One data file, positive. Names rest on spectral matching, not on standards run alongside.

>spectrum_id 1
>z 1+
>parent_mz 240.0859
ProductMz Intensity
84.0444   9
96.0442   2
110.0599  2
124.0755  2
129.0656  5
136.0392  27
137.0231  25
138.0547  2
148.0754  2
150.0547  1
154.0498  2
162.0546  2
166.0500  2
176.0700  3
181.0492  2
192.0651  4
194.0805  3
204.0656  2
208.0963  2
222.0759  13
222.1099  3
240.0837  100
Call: Unassigned. Elutes at 0.4 min.

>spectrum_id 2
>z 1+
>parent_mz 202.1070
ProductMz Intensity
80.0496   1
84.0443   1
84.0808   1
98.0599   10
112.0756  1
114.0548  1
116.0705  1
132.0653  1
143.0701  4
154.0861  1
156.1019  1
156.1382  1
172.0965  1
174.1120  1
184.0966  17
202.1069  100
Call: Composition C9H16NO4+; not identified further. Confidence 1.00. Elutes at 0.4 min.

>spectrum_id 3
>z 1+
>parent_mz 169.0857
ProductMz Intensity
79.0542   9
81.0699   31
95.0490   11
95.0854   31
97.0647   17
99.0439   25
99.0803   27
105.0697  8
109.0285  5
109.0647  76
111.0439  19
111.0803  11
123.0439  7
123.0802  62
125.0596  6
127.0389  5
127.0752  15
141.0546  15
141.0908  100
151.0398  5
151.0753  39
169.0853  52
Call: Composition C9H13O3+; not identified further. Confidence 1.00. Elutes at 0.8 min.

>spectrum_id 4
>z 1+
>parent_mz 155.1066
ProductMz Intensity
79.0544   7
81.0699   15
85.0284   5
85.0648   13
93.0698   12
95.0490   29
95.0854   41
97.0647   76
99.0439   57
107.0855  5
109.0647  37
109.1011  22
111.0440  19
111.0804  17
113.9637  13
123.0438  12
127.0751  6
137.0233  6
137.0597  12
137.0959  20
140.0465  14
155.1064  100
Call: Ion C9H15O2+, likely [M+H]+ of C9H14O2; structure open. Confidence 0.85. Elutes at 1.0 min.

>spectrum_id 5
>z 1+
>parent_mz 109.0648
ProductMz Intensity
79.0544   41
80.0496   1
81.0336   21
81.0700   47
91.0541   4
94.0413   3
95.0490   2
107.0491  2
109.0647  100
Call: Composition C7H9O+; not identified further. Confidence 1.00. Elutes at 0.7 min.

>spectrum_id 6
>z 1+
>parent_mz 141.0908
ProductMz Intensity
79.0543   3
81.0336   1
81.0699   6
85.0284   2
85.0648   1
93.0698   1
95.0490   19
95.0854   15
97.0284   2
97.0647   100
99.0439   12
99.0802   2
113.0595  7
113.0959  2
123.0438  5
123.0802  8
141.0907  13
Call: Composition C8H13O2+; not identified further. Confidence 1.00. Elutes at 0.7 min.

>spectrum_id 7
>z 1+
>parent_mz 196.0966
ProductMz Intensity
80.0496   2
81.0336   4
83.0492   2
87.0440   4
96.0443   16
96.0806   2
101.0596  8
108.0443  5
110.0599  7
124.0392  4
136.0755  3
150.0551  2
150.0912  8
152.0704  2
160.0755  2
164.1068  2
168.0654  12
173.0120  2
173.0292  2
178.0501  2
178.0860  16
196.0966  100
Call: Composition C10H14NO3+; not identified further. Confidence 0.99. Elutes at 0.4 min.

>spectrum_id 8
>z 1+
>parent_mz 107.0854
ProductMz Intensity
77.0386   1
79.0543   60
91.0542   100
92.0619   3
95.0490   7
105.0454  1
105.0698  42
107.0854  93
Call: Composition C8H11+; not identified further. Confidence 1.00. Elutes at 0.8 min.

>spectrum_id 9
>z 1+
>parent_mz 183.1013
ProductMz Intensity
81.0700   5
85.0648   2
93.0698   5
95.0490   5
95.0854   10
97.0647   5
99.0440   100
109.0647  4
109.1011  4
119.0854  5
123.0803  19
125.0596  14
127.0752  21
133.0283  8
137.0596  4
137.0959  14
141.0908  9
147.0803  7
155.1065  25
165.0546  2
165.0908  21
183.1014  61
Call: Composition C10H15O3+; not identified further. Confidence 1.00. Elutes at 1.3 min.

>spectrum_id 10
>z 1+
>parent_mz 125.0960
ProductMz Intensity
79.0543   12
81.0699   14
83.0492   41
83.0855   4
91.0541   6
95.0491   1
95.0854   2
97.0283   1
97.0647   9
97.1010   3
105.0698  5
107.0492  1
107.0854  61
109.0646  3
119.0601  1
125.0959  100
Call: Composition C8H13O+; not identified further. Likely class: Organooxygen compounds. Confidence 1.00. Elutes at 0.9 min.

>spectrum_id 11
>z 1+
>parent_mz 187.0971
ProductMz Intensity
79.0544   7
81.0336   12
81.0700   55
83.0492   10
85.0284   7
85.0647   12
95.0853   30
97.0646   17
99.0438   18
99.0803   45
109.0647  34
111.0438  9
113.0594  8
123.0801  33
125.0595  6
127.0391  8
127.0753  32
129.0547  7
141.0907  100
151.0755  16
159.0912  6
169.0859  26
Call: Composition C9H15O4+; not identified further. May be an in-source fragment. Confidence 1.00. Elutes at 0.7 min.

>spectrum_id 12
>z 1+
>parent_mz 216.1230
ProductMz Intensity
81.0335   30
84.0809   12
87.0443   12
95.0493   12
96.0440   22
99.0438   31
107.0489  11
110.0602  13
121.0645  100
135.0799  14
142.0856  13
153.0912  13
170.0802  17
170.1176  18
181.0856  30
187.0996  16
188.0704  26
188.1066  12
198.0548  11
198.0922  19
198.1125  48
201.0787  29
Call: Ion C10H18NO4+, likely [M+H]+ of C10H17NO4; structure open. Confidence 0.72. Elutes at 1.2 min.

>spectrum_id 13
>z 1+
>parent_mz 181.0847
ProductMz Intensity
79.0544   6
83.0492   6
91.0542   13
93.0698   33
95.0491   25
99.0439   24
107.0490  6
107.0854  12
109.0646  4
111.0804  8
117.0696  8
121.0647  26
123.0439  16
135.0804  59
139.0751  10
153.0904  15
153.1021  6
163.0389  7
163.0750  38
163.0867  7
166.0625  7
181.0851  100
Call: Composition C10H13O3+; not identified further. Confidence 1.00. Elutes at 1.2 min.

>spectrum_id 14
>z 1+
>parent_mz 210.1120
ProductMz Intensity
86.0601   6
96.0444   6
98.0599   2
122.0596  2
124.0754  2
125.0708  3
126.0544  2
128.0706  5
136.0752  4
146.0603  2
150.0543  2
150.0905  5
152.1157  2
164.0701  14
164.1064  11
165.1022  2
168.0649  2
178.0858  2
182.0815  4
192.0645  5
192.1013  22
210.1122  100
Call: Ion C11H16NO3+, likely [M+H]+ of C11H15NO3; structure open. Confidence 0.72. Elutes at 1.1 min.

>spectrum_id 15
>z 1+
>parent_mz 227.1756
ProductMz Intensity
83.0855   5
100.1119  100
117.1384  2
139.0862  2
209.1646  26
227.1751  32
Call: Composition C12H23N2O2+; not identified further. Confidence 1.00. Elutes at 1.2 min.

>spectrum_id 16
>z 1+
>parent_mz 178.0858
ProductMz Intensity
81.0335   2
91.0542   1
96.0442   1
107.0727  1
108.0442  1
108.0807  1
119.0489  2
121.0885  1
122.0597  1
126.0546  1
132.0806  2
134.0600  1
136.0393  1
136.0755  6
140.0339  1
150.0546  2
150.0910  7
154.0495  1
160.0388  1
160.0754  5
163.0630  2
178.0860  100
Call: Composition C10H12NO2+; not identified further. Confidence 1.00. Elutes at 0.7 min.

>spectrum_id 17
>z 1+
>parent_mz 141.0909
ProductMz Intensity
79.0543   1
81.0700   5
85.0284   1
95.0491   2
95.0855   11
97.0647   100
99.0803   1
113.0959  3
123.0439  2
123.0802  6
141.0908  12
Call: Composition C8H13O2+; not identified further. Confidence 1.00. Elutes at 1.0 min.

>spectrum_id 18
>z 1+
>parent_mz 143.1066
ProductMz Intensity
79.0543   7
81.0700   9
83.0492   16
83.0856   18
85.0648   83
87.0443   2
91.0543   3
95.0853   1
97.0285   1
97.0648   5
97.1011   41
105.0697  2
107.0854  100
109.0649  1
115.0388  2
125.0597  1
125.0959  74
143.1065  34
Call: Ion C8H15O2+, likely [M+H]+ of C8H14O2; structure open. Confidence 0.80. Elutes at 1.0 min.

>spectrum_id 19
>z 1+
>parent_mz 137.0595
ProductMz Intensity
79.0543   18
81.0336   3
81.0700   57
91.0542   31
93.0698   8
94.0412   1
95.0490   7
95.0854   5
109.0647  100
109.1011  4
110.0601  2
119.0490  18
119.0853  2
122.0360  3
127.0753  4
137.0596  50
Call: Composition C8H9O2+; not identified further. Confidence 1.00. Elutes at 1.2 min.

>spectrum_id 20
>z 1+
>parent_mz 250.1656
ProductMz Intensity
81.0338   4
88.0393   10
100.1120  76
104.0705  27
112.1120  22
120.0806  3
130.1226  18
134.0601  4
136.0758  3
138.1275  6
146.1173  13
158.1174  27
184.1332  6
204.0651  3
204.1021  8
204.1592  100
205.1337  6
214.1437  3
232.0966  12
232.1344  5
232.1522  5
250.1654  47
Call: Ion C11H24NO5+, likely [M+H]+ of C11H23NO5; structure open. Likely class: Carboxylic acids and derivatives. Confidence 0.98. Elutes at 0.7 min.
Candidates for C11H23NO5 [M+H]+, with the chance of each: CCCCCC(NCC(O)C(O)CO)C(=O)O (in silico) 9%; CCCCCC(NC(CO)(CO)CO)C(=O)O (in silico) 3%; something else 88%

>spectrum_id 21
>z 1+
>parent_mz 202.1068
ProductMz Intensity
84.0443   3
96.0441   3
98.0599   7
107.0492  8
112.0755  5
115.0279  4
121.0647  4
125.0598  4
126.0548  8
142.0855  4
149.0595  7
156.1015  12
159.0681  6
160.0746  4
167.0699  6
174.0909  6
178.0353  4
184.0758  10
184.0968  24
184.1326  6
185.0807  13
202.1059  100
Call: Formula only (level 4): ion C9H16NO4+; adduct uncertain. Elutes at 0.8 min.

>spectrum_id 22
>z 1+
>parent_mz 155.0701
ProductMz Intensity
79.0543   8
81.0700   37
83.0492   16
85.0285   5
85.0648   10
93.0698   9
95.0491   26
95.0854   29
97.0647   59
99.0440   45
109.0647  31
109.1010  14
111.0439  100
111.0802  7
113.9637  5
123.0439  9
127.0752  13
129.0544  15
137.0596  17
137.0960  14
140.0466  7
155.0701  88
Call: Composition C8H11O3+; not identified further. Confidence 1.00. Elutes at 1.2 min.

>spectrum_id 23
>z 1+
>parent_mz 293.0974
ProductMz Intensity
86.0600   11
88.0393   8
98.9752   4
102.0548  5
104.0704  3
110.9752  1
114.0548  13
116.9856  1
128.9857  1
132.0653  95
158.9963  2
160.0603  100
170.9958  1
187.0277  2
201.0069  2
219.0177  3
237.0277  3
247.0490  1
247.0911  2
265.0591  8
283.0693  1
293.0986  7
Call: EDTA, C10H16N2O8, [M+H]+, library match (level 2). SMILES O=C(O)CN(CCN(CC(=O)O)CC(=O)O)CC(=O)O. Compound class: Organic acids and derivatives / Carboxylic acids and derivatives. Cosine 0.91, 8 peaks. Elutes at 0.4 min.

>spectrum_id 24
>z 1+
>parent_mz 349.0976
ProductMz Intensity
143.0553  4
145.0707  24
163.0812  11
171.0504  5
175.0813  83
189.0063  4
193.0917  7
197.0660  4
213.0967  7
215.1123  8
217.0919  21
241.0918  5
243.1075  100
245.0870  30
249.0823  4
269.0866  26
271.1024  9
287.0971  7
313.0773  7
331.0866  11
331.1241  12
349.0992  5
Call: No confident match or formula. Elutes at 0.4 min.

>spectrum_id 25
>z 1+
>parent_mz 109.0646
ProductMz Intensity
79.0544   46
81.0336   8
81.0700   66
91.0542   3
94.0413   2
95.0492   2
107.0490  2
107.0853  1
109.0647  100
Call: Composition C7H9O+; not identified further. Confidence 1.00. Elutes at 1.2 min.

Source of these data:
Source given for the study: Homo sapiens
Instrument: Q Exactive
Material: surface swab
Extract: ethanol
Setting: house
Study: Homechem LCMS data
Keywords: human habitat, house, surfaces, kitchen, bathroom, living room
